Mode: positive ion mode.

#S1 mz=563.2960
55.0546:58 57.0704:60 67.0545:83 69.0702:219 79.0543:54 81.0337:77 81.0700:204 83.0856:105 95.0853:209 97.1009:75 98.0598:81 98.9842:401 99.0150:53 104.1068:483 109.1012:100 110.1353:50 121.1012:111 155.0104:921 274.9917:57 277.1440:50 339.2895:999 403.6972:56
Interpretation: Composition C27H48O10P+; not identified further. Class: Glycerophospholipids. (p = 0.94). It comes off at 373 s.
Assigned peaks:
- m/z 55.0546 C4H7+
- m/z 57.0704 C4H9+
- m/z 67.0545 C5H7+
- m/z 69.0702 C5H9+
- m/z 79.0543 C6H7+
- m/z 81.0337 C5H5O+
- m/z 81.0700 C6H9+
- m/z 83.0856 C6H11+
- m/z 95.0853 C7H11+
- m/z 97.1009 C7H13+
- m/z 98.9842 H4O4P+
- m/z 109.1012 C8H13+
- m/z 121.1012 C9H13+
- m/z 155.0104 C3H8O5P+
- m/z 277.1440 C16H21O4+
- m/z 339.2895 C21H39O3+

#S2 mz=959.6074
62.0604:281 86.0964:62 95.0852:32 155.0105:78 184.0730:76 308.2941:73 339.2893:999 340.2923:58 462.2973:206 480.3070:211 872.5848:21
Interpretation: Composition C46H93N2O14P2+; not identified further. Class: Glycerophospholipids. (p = 0.94). It comes off at 382 s.
Assigned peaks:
- m/z 62.0604 C2H8NO+
- m/z 86.0964 C5H12N+
- m/z 155.0105 C3H8O5P+
- m/z 184.0730 C5H15NO4P+
- m/z 308.2941 C20H38NO+
- m/z 339.2893 C21H39O3+
- m/z 462.2973 C23H45NO6P+
- m/z 480.3070 C23H47NO7P+

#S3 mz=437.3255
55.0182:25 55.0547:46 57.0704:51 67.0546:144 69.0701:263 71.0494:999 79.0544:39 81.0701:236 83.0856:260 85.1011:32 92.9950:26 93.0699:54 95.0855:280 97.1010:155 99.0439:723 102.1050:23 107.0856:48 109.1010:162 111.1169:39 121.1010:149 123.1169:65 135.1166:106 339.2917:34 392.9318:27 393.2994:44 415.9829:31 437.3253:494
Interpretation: Ion formula probably C26H45O5+. (p = 0.88). It comes off at 394 s.
Assigned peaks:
- m/z 55.0547 C4H7+
- m/z 57.0704 C4H9+
- m/z 67.0546 C5H7+
- m/z 69.0701 C5H9+
- m/z 71.0494 C4H7O+
- m/z 81.0701 C6H9+
- m/z 83.0856 C6H11+
- m/z 93.0699 C7H9+
- m/z 95.0855 C7H11+
- m/z 97.1010 C7H13+
- m/z 99.0439 C5H7O2+
- m/z 107.0856 C8H11+
- m/z 109.1010 C8H13+
- m/z 121.1010 C9H13+
- m/z 123.1169 C9H15+
- m/z 135.1166 C10H15+
- m/z 393.2994 C24H41O4+ (loss of C2H4O)
- m/z 437.3253 C26H45O5+ (precursor)

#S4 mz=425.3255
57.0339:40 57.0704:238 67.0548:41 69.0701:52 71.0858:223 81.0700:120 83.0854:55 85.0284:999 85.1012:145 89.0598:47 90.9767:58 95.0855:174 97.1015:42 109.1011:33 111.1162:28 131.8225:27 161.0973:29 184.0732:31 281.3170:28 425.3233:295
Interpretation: Ion formula probably C25H45O5+. (p = 0.64). It comes off at 424 s.
Assigned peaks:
- m/z 57.0339 C3H5O+
- m/z 57.0704 C4H9+
- m/z 67.0548 C5H7+
- m/z 69.0701 C5H9+
- m/z 71.0858 C5H11+
- m/z 81.0700 C6H9+
- m/z 83.0854 C6H11+
- m/z 85.0284 C4H5O2+
- m/z 85.1012 C6H13+
- m/z 95.0855 C7H11+
- m/z 97.1015 C7H13+
- m/z 425.3233 C25H45O5+ (precursor)

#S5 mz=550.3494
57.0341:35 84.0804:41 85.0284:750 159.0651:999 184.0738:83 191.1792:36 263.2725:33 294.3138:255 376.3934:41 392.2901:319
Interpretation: Composition C27H53NO8P+; not identified further. Class: Glycerophospholipids. (p = 0.96). It comes off at 435 s.
Assigned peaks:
- m/z 84.0804 C5H10N+
- m/z 85.0284 C4H5O2+
- m/z 159.0651 C7H11O4+
- m/z 184.0738 C5H15NO4P+
- m/z 376.3934 C26H50N+

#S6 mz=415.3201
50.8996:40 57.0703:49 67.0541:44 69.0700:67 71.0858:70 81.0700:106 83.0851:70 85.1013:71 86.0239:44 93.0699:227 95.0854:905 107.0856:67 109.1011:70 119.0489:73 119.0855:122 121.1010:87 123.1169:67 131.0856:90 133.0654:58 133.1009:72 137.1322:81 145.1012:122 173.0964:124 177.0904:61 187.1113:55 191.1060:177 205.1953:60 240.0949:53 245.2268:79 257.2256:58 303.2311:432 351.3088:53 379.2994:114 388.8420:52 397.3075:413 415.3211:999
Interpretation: Composition C27H43O3+; not identified further. (p = 1.00). It comes off at 469 s.
Possible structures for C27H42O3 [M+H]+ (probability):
- 7-Nor-Ergosterolide, C=C(CCC(C)C1CCC2C3=C(CCC21C)C1(C)CCC(O)CC1C(=O)O3)C(C)C, p=0.06
- C=C1C(=O)CC(O)CC1=CC1OC12CCCC1(C)C(C(C)CCCC(C)C)CCC12, p=0.05
- 5alpha,9alpha-epidioxy-cholesta-6,8(14)-dien-3beta-ol, CC(C)CCCC(C)C1CCC2=C3C=CC45CC(O)CCC4(C)C3(CCC21C)OO5, p=0.05
- CC(C)CCCC(C)C1CCC2C3C(=O)C(=O)C4=CC(O)CCC4(C)C3CCC12C, p=0.05
- none of these, p=0.79
Assigned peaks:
- m/z 57.0703 C4H9+
- m/z 67.0541 C5H7+
- m/z 69.0700 C5H9+
- m/z 71.0858 C5H11+
- m/z 81.0700 C6H9+
- m/z 83.0851 C6H11+
- m/z 85.1013 C6H13+
- m/z 93.0699 C7H9+
- m/z 95.0854 C7H11+
- m/z 107.0856 C8H11+
- m/z 109.1011 C8H13+
- m/z 119.0489 C8H7O+
- m/z 119.0855 C9H11+
- m/z 121.1010 C9H13+
- m/z 123.1169 C9H15+
- m/z 131.0856 C10H11+
- m/z 133.0654 C9H9O+
- m/z 133.1009 C10H13+
- m/z 137.1322 C10H17+
- m/z 145.1012 C11H13+
- m/z 173.0964 C12H13O+
- m/z 177.0904 C11H13O2+
- m/z 187.1113 C13H15O+
- m/z 191.1060 C12H15O2+
- m/z 205.1953 C15H25+
- m/z 245.2268 C18H29+
- m/z 257.2256 C19H29+
- m/z 303.2311 C20H31O2+
- m/z 379.2994 C27H39O+ (loss of 2 H2O)
- m/z 415.3211 C27H43O3+ (precursor)

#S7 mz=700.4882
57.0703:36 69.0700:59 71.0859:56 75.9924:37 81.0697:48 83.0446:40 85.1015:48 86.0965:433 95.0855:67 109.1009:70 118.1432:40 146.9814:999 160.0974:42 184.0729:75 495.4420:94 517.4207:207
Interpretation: Lipid PC 28:0 (C36H72NO8P, [M+Na]+); chains and positions are not fixed. (p = 0.94). It comes off at 501 s.
Assigned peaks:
- m/z 69.0700 C5H9+
- m/z 71.0859 C5H11+
- m/z 81.0697 C6H9+
- m/z 85.1015 C6H13+
- m/z 86.0965 C5H12N+
- m/z 95.0855 C7H11+
- m/z 109.1009 C8H13+
- m/z 146.9814 C2H5NaO4P+
- m/z 160.0974 C7H14NO3+
- m/z 495.4420 C31H59O4+
- m/z 517.4207 C31H58NaO4+

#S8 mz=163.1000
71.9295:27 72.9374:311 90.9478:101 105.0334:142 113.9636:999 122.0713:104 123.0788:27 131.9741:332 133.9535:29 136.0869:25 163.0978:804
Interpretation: Not annotated. It comes off at 561 s.

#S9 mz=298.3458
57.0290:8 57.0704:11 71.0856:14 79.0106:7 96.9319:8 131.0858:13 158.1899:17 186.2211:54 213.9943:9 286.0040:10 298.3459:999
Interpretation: Composition C20H44N+; not identified further. Class: Organonitrogen compounds. (p = 0.99). It comes off at 708 s.
Possible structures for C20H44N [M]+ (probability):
- Octyl-decyl-dimethylammonium, CCCCCCCCCC[N+](C)(C)CCCCCCCC, p=0.22
- none of these, p=0.78
Assigned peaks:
- m/z 57.0704 C4H9+
- m/z 71.0856 C5H11+
- m/z 158.1899 C10H24N+
- m/z 186.2211 C12H28N+
- m/z 298.3459 C20H44N+ (precursor)

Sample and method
Source: Mus musculus
Instrument: Q Exactive
Preparation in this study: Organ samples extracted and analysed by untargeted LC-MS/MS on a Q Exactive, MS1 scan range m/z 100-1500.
Sex: female
Material: brain
Data set: ABX 3D Mouse Plates 22-28
Keywords: 3DMouse
